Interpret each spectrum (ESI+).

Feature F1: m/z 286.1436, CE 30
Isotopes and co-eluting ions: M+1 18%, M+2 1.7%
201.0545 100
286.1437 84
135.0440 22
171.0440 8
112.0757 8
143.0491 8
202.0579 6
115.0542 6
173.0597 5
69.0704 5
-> C17H19NO3, seen as [M+H]+. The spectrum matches Piperine, C1CCCCN1C(=O)C=CC=Cc1ccc2c(c1)OCO2 (MSI level 2). Belongs to Alkaloids and derivatives. Eluted at 751 s.
Annotated peaks: 286.1437 = C17H20NO3+ precursor; 201.0545 = C12H9O3+ (piece *C(=O)C=CC=Cc1ccc2c(c1)OCO2); 173.0597 = C11H9O2+ (piece *C=CC=Cc1ccc2c(c1)OCO2); 171.0440 = C11H7O2+; 143.0491 = C10H7O+; 135.0440 = C8H7O2+; 115.0542 = C9H7+; 112.0757 = C6H10NO+ (piece *C(=O)N1CCCCC1); 69.0704 = C5H9+

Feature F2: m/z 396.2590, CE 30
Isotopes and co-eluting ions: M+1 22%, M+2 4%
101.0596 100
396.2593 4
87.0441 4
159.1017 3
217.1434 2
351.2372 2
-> C18H38NO8+; most likely C18H34O8 as [M+NH4]+. No structure assigned. (p = 0.81). Eluted at 752 s.
Annotated peaks: 396.2593 = C18H38NO8+ precursor; 101.0596 = C5H9O2+

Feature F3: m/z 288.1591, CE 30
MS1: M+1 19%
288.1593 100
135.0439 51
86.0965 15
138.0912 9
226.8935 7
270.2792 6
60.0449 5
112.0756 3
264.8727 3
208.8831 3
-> C17H21NO3, [M+H]+: Piperanine or an isomer (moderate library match). O=C(C=CCCc1ccc2c(c1)OCO2)N1CCCCC1. Eluted at 750 s.
Annotated peaks: 288.1593 = C17H22NO3+ precursor; 138.0912 = C8H12NO+; 135.0439 = C8H7O2+; 112.0756 = C6H10NO+; 86.0965 = C5H12N+

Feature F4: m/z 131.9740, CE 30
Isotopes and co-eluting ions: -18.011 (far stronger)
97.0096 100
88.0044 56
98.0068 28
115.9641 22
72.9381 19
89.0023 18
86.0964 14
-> Not annotated. Eluted at 756 s.

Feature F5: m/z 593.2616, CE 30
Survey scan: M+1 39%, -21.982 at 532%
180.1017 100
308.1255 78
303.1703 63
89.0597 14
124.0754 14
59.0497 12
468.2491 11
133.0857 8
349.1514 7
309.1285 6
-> Composition C34H38N2NaO6+; not identified further. This ion alone may not settle the call. (p = 0.98). Eluted at 753 s.
Annotated peaks: 468.2491 = C29H35NNaO3+; 349.1514 = C19H22N2NaO3+; 308.1255 = C17H19NNaO3+; 303.1703 = C17H23N2O3+; 180.1017 = C10H14NO2+; 124.0754 = C7H10NO+; 59.0497 = C3H7O+

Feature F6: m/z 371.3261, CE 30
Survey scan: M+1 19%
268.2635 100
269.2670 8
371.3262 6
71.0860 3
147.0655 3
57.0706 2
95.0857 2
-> Composition C21H43N2O3+; not identified further. (p = 1.00). Eluted at 756 s.
Annotated peaks: 371.3262 = C21H43N2O3+ precursor; 268.2635 = C17H34NO+

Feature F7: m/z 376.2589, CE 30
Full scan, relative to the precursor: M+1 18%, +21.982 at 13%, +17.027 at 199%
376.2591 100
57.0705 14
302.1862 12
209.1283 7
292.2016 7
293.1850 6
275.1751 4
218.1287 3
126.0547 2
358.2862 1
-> Composition C21H34N3O3+; not identified further. Likely class: Benzene and substituted derivatives. (p = 0.97). Eluted at 757 s.
Annotated peaks: 376.2591 = C21H34N3O3+ precursor; 302.1862 = C17H24N3O2+; 293.1850 = C16H25N2O3+; 292.2016 = C16H26N3O2+; 275.1751 = C16H23N2O2+; 218.1287 = C12H16N3O+; 209.1283 = C11H17N2O2+; 126.0547 = C6H8NO2+; 57.0705 = C4H9+

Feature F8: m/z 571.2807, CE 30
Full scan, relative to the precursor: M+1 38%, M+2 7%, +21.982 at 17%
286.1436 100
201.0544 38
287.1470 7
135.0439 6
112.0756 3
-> Composition C34H39N2O6+; not identified further. Likely class: Benzodioxoles. (p = 1.00). Eluted at 752 s.
Annotated peaks: 286.1436 = C17H20NO3+; 201.0544 = C12H9O3+; 135.0439 = C8H7O2+

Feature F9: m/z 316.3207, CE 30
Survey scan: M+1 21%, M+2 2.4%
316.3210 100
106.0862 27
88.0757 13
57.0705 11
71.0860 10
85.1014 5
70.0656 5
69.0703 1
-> Composition C19H42NO2+; not identified further. (p = 1.00). Eluted at 754 s.
Annotated peaks: 316.3210 = C19H42NO2+ precursor; 85.1014 = C6H13+; 71.0860 = C5H11+; 57.0705 = C4H9+

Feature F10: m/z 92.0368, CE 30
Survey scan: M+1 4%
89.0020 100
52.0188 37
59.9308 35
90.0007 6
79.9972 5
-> Not annotated. Eluted at 758 s.

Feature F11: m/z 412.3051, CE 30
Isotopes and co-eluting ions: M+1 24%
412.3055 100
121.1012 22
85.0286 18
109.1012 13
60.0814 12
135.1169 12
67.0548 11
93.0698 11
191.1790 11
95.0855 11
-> [M+H]+ of CAR 16:2;O, C23H41NO5 (rule-based lipid annotation). Eluted at 750 s.
Annotated peaks: 412.3055 = C23H42NO5+ precursor; 191.1790 = C14H23+; 135.1169 = C10H15+; 121.1012 = C9H13+; 109.1012 = C8H13+; 95.0855 = C7H11+; 93.0698 = C7H9+; 85.0286 = C4H5O2+; 67.0548 = C5H7+; 60.0814 = C3H10N+

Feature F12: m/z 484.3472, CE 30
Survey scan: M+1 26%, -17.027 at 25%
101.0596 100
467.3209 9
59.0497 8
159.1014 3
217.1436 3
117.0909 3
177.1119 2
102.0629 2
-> C23H50NO9+; most likely C23H46O9 as [M+NH4]+. No structure assigned. (p = 0.97). Eluted at 749 s.
Structure candidates for C23H46O9 [M+NH4]+, most likely first: CC(=O)OC(C)COC(C)COC(C)COC(C)COC(C)COC(C)COC(C)CO (in silico) 0.10; CC(=O)OCC(C)OCC(C)OCC(C)OCC(C)OCC(C)OCC(C)OCC(C)O (in silico) 0.09; something else 0.81
Annotated peaks: 467.3209 = C23H47O9+; 101.0596 = C5H9O2+; 59.0497 = C3H7O+

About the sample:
MS platform: Thermo Scientific Q Exactive Plus
